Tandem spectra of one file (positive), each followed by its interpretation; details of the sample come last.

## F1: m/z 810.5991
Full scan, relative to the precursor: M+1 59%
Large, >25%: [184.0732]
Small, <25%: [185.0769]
C46H85NO8P+; most likely C46H84NO8P as [M+H]+. No structure assigned. Likely class: Glycerophospholipids. Eluted at 447 s. Collision energy 21.

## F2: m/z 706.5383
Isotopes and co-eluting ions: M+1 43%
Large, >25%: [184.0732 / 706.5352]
C38H77NO8P+; most likely C38H76NO8P as [M+H]+. No structure assigned. Likely class: Glycerophospholipids. Eluted at 442 s. Collision energy 21.

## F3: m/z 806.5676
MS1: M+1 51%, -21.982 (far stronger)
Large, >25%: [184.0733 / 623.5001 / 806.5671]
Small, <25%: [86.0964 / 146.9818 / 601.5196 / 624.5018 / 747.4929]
Composition C44H82NNaO8P+; not identified further. Likely class: Glycerophospholipids. Eluted at 442 s. Collision energy 21.

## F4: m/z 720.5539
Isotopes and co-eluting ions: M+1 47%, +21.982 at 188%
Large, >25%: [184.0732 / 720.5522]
[M+H]+ of PC 31:0, C39H78NO8P. Eluted at 440 s. Collision energy 21.

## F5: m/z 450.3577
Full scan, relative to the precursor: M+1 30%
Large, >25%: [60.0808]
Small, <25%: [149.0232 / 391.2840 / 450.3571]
Composition C27H48NO4+; not identified further. Eluted at 446 s. Collision energy 21.

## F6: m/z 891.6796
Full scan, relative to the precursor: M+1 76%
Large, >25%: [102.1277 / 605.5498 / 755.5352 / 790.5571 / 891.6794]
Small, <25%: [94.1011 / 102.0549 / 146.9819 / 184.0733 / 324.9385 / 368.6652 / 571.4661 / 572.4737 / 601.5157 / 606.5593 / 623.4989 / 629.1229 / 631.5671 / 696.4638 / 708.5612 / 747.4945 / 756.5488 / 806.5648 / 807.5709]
Unassigned. Eluted at 440 s. Collision energy 21.

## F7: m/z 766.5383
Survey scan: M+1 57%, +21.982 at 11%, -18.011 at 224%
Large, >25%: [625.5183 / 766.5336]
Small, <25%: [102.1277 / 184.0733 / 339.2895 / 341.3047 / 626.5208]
Composition C43H77NO8P+; not identified further. Eluted at 441 s. Collision energy 21.

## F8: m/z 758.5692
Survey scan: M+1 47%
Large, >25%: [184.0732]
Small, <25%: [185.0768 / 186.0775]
[M+H]+ of PC 34:2, C42H80NO8P. Eluted at 443 s. Collision energy 21.

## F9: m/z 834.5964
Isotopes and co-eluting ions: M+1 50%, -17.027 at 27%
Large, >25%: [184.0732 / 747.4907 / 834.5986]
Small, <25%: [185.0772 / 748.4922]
Unassigned. Eluted at 440 s. Collision energy 21.

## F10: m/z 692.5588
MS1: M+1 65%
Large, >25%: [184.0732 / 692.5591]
[M+H]+ of PC O-30:0, C38H78NO7P. Eluted at 445 s. Collision energy 21.

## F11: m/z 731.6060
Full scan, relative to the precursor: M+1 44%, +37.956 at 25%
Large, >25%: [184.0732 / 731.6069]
Composition C41H84N2O6P+; not identified further. Eluted at 444 s. Collision energy 21.

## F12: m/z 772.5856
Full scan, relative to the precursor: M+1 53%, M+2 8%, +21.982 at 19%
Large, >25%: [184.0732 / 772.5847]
C43H83NO8P+; most likely C43H82NO8P as [M+H]+. No structure assigned. Likely class: Glycerophospholipids. Eluted at 439 s. Collision energy 21.

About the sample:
Species: Homo sapiens; human cytomegalovirus
Acquired on: Thermo Orbitrap Exploris 240
Dose: 100 ug/mL
Treatment: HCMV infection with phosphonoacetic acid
Material: cultured primary fibroblast cells
Strain: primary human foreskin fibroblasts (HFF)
Time: 72 hours post infection
Method: positive mode, reversed phase C18
Study: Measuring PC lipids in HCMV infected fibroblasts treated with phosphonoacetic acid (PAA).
